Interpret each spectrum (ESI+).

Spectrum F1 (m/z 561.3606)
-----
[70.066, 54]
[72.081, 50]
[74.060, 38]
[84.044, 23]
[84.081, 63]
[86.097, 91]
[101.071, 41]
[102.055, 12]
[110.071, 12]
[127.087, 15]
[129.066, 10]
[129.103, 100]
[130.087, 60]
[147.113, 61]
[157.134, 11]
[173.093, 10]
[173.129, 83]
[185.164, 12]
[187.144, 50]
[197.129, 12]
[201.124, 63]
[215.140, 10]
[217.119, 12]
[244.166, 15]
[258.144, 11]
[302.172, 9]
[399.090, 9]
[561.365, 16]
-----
C25H49N6O8+; most likely C25H48N6O8 as [M+H]+. No structure assigned. (p = 0.97). Eluted at 39 s.
Fragment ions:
561.365 = precursor
302.172 = C13H24N3O5+
244.166 = C11H22N3O3+
215.140 = C10H19N2O3+
201.124 = C9H17N2O3+
197.129 = C10H17N2O2+
187.144 = C9H19N2O2+
185.164 = C10H21N2O+
173.129 = C8H17N2O2+
173.093 = C7H13N2O3+
157.134 = C8H17N2O+
147.113 = C6H15N2O2+
130.087 = C6H12NO2+
129.103 = C6H13N2O+
129.066 = C5H9N2O2+
127.087 = C6H11N2O+
110.071 = C5H8N3+
102.055 = C4H8NO2+
101.071 = C4H9N2O+
86.097 = C5H12N+
84.081 = C5H10N+
84.044 = C4H6NO+
74.060 = C3H8NO+
72.081 = C4H10N+
70.066 = C4H8N+

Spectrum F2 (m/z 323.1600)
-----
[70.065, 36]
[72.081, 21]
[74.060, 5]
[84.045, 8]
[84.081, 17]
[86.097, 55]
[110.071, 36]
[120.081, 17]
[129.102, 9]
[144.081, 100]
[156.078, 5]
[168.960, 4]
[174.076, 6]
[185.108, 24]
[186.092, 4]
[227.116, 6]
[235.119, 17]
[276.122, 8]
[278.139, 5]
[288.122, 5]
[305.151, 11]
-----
C16H23N2O5+; most likely C16H22N2O5 as [M+H]+. No structure assigned. (p = 0.98). Eluted at 59 s.
Fragment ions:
305.151 = C16H21N2O4+ (loss of H2O)
288.122 = C16H18NO4+ (loss of H2O + NH3)
278.139 = C15H20NO4+ (loss of CH3NO)
276.122 = C15H18NO4+ (loss of CH5NO)
235.119 = C13H17NO3+•
186.092 = C12H12NO+ (loss of C4H11NO4)
185.108 = C12H13N2+ (loss of C4H10O5)
174.076 = C7H12NO4+ (loss of C9H11NO)
144.081 = C10H10N+ (loss of C6H13NO5)
129.102 = C6H13N2O+ (loss of C10H10O4)
120.081 = C8H10N+
86.097 = C5H12N+
84.081 = C5H10N+
84.045 = C4H6NO+
74.060 = C3H8NO+
72.081 = C4H10N+
70.065 = C4H8N+

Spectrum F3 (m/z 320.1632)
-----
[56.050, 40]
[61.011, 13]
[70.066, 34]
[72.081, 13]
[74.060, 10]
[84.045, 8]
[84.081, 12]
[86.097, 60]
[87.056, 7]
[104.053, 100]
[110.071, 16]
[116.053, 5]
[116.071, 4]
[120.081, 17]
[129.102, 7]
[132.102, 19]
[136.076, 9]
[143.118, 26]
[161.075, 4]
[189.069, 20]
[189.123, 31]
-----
Level 3: related to the [M+H]+ ion of met-val, CSCCC(N)C(=O)NC(C(=O)O)C(C)C, with +C3H5NO (+71.0371 Da). That gives C13H25N3O4S ([M+H]+). The link is tentative. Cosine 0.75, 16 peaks. Eluted at 138 s.
Fragment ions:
189.123 = C8H17N2O3+ (loss of C5H9NOS)
143.118 = C7H15N2O+ (loss of C6H11NO3S)
136.076 = C8H10NO+ (loss of C5H16N2O3S)
129.102 = C6H13N2O+ (loss of C7H13NO3S)
120.081 = C8H10N+
116.071 = C5H10NO2+
110.071 = C5H8N3+
104.053 = C4H10NS+
86.097 = C5H12N+
84.081 = C5H10N+
84.045 = C4H6NO+
74.060 = C3H8NO+
72.081 = C4H10N+
70.066 = C4H8N+
61.011 = C2H5S+
56.050 = C3H6N+

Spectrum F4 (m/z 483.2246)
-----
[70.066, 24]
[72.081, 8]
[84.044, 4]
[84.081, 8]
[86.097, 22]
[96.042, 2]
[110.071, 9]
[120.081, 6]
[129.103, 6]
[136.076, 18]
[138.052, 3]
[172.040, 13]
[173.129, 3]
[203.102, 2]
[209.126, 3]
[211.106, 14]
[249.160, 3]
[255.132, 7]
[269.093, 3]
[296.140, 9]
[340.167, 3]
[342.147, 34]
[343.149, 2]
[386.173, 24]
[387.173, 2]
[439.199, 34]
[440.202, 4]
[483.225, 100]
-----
C20H36N4NaO6S+; most likely C20H36N4O6S as [M+Na]+. No structure assigned. (p = 0.99). Eluted at 152 s.
Ranked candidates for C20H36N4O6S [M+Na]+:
CCC(C)C(NC(=O)C(N)C(C)O)C(=O)NC(CCSC)C(=O)N1CCCC1C(=O)O (in silico), p=8%
CSCCC(NC(=O)C(CC(C)C)NC(=O)C(N)C(C)O)C(=O)N1CCCC1C(=O)O (in silico), p=3%
something else, p=89%
Fragment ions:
483.225 = precursor
342.147 = C13H25N3NaO4S+ (loss of C7H11NO2)
340.167 = C14H27N3NaO3S+ (loss of C6H9NO3)
255.132 = C10H20N2NaO4+
249.160 = C14H21N2O2+
211.106 = C8H16N2NaO3+
209.126 = C9H18N2NaO2+
203.102 = C8H15N2O4+
173.129 = C8H17N2O2+
138.052 = C5H9NNaO2+
136.076 = C8H10NO+
129.103 = C6H13N2O+
120.081 = C8H10N+
110.071 = C5H8N3+
96.042 = C3H7NNaO+
86.097 = C5H12N+
84.081 = C5H10N+
84.044 = C4H6NO+
72.081 = C4H10N+
70.066 = C4H8N+

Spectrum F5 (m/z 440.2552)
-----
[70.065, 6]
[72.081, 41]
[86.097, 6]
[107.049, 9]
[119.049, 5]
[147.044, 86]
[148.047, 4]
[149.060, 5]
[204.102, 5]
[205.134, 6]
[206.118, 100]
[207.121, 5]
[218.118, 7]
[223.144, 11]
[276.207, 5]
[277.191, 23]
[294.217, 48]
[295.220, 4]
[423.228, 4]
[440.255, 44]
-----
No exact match. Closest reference: Dicoumaroyl Spermidine, O=C(C=Cc1ccc(O)cc1)NCCCCNCCCNC(=O)C=Cc1ccc(O)cc1 ([M+H]+ 438.2387), shifted by +2.0157 (+H2). Ion C25H34N3O4+, neutral C25H33N3O4. The link is tentative. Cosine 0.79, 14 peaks. Eluted at 165 s.
Fragment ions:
440.255 = precursor
423.228 = C25H31N2O4+ (loss of NH3)
294.217 = C16H28N3O2+ (loss of C9H6O2)
277.191 = C16H25N2O2+ (loss of C9H9NO2)
276.207 = C16H26N3O+ (loss of C9H8O3)
223.144 = C12H19N2O2+
206.118 = C12H16NO2+
205.134 = C12H17N2O+
204.102 = C12H14NO2+
149.060 = C9H9O2+
147.044 = C9H7O2+
119.049 = C8H7O+
72.081 = C4H10N+

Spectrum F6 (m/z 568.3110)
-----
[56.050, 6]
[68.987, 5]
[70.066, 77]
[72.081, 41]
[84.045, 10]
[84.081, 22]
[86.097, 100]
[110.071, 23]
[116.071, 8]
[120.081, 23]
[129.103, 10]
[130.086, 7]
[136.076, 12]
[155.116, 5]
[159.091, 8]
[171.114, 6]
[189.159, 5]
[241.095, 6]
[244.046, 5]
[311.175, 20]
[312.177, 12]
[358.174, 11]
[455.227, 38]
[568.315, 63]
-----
C28H43N5NaO6+; most likely C28H43N5O6 as [M+Na]+. No structure assigned. Likely class: Polypeptides. This ion alone may not settle the call. (p = 0.90). Eluted at 200 s.
Fragment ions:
568.315 = precursor
455.227 = C22H32N4NaO5+ (loss of C6H11NO)
311.175 = C19H23N2O2+
244.046 = C10H6N5O3+
241.095 = C12H14N2NaO2+
189.159 = C9H21N2O2+
159.091 = C10H11N2+
136.076 = C8H10NO+
130.086 = C6H12NO2+
129.103 = C6H13N2O+
120.081 = C8H10N+
116.071 = C5H10NO2+
110.071 = C5H8N3+
86.097 = C5H12N+
84.081 = C5H10N+
84.045 = C4H6NO+
72.081 = C4H10N+
70.066 = C4H8N+
56.050 = C3H6N+

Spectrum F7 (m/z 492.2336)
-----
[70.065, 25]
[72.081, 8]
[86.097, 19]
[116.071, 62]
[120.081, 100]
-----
The ion is C24H34N3O8+. Likely class: Carboxylic acids and derivatives. (p = 0.99). Eluted at 226 s.
Fragment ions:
120.081 = C8H10N+
116.071 = C5H10NO2+
86.097 = C5H12N+
72.081 = C4H10N+
70.065 = C4H8N+

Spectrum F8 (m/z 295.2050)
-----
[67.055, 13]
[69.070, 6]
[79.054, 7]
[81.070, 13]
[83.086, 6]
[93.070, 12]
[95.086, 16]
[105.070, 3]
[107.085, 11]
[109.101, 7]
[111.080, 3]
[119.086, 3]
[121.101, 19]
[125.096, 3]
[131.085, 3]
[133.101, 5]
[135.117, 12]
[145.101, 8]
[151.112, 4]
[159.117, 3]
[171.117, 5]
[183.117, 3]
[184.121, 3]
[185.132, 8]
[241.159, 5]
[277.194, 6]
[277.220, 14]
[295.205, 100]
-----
The ion is C21H27O+. (p = 0.93). Eluted at 246 s.
Fragment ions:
295.205 = precursor
241.159 = C17H21O+ (loss of C4H6)
185.132 = C14H17+ (loss of C7H10O)
183.117 = C14H15+ (loss of C7H12O)
171.117 = C13H15+ (loss of C8H12O)
159.117 = C12H15+ (loss of C9H12O)
151.112 = C10H15O+ (loss of C11H12)
145.101 = C11H13+ (loss of C10H14O)
135.117 = C10H15+ (loss of C11H12O)
133.101 = C10H13+ (loss of C11H14O)
131.085 = C10H11+ (loss of C11H16O)
125.096 = C8H13O+ (loss of C13H14)
121.101 = C9H13+ (loss of C12H14O)
119.086 = C9H11+ (loss of C12H16O)
111.080 = C7H11O+ (loss of C14H16)
109.101 = C8H13+ (loss of C13H14O)
107.085 = C8H11+ (loss of C13H16O)
105.070 = C8H9+ (loss of C13H18O)
95.086 = C7H11+
93.070 = C7H9+
83.086 = C6H11+
81.070 = C6H9+
79.054 = C6H7+
69.070 = C5H9+
67.055 = C5H7+

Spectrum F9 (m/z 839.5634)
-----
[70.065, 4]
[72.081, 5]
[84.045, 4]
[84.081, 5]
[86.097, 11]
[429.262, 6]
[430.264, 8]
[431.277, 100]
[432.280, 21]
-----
Neutral formula C24H40O5 ([2M+Na]+); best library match 6a,12a-Dihydroxylithocholic acid, SMILES C1CC2C3CC(O)C4CC(O)CCC4(C)C3CC(O)C2(C)C1C(C)CCC(=O)O. The isomer CC(CC(O)C(=O)O)C1CCC2C3C(O)CC4CC(O)CCC4(C)C3CCC12C fits about as well. Class: Lipids and lipid-like molecules / Steroids and steroid derivatives. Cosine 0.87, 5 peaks. Eluted at 279 s.
Fragment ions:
431.277 = C24H40NaO5+
429.262 = C24H38NaO5+

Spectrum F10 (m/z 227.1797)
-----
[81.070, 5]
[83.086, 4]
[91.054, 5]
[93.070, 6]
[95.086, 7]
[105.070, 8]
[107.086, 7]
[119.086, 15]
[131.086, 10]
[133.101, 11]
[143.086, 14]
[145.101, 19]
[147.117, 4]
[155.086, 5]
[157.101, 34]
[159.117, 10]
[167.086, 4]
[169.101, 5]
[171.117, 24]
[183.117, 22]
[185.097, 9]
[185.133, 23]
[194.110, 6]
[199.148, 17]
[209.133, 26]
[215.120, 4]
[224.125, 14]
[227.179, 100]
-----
The ion is C17H23+. (p = 1.00). Eluted at 291 s.
Fragment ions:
227.179 = precursor
199.148 = C15H19+ (loss of C2H4)
185.133 = C14H17+ (loss of C3H6)
183.117 = C14H15+ (loss of C3H8)
171.117 = C13H15+ (loss of C4H8)
169.101 = C13H13+ (loss of C4H10)
159.117 = C12H15+ (loss of C5H8)
157.101 = C12H13+ (loss of C5H10)
155.086 = C12H11+ (loss of C5H12)
147.117 = C11H15+ (loss of C6H8)
145.101 = C11H13+ (loss of C6H10)
143.086 = C11H11+ (loss of C6H12)
133.101 = C10H13+ (loss of C7H10)
131.086 = C10H11+ (loss of C7H12)
119.086 = C9H11+ (loss of C8H12)
107.086 = C8H11+ (loss of C9H12)
105.070 = C8H9+ (loss of C9H14)
95.086 = C7H11+ (loss of C10H12)
93.070 = C7H9+ (loss of C10H14)
91.054 = C7H7+ (loss of C10H16)
83.086 = C6H11+ (loss of C11H12)
81.070 = C6H9+ (loss of C11H14)

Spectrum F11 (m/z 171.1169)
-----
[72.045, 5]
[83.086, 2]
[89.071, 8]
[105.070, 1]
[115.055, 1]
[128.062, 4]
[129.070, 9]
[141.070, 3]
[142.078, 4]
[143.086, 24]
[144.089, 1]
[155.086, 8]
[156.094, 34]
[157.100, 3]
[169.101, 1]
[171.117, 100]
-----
The ion is C13H15+. (p = 0.98) Possibly an in-source product of F10. Eluted at 293 s.
Fragment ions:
171.117 = precursor
156.094 = C12H12+•
155.086 = C12H11+ (loss of CH4)
143.086 = C11H11+ (loss of C2H4)
142.078 = C11H10+•
141.070 = C11H9+ (loss of C2H6)
129.070 = C10H9+ (loss of C3H6)
128.062 = C10H8+•
83.086 = C6H11+ (loss of C7H4)

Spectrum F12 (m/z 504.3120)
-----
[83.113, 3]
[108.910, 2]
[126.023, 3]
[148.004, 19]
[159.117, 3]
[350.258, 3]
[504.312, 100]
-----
C27H47NNaO4S+; most likely C27H47NO4S as [M+Na]+. No structure assigned. Likely class: Steroids and steroid derivatives. This ion alone may not settle the call. (p = 0.92). Eluted at 304 s.
Fragment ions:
504.312 = precursor
159.117 = C12H15+
148.004 = C2H7NNaO3S+
126.023 = C2H8NO3S+

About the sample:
Species: Mus musculus
MS platform: Q Exactive
Preparation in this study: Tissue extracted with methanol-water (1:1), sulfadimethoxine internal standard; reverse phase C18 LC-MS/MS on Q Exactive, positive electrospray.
Study design: Mice received a single intraperitoneal dose of ampicillin, vancomycin or PBS control, and gut and other organ samples were collected 1 or 6 days later. The study examines how antibiotics alter the metabolome across body sites. These plates cover gut samples.
Extract: methanol-water (1:1)
Method: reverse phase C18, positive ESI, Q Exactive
Data set: ABX 3D Mouse Plates 1-16
Tags: 3DMouse
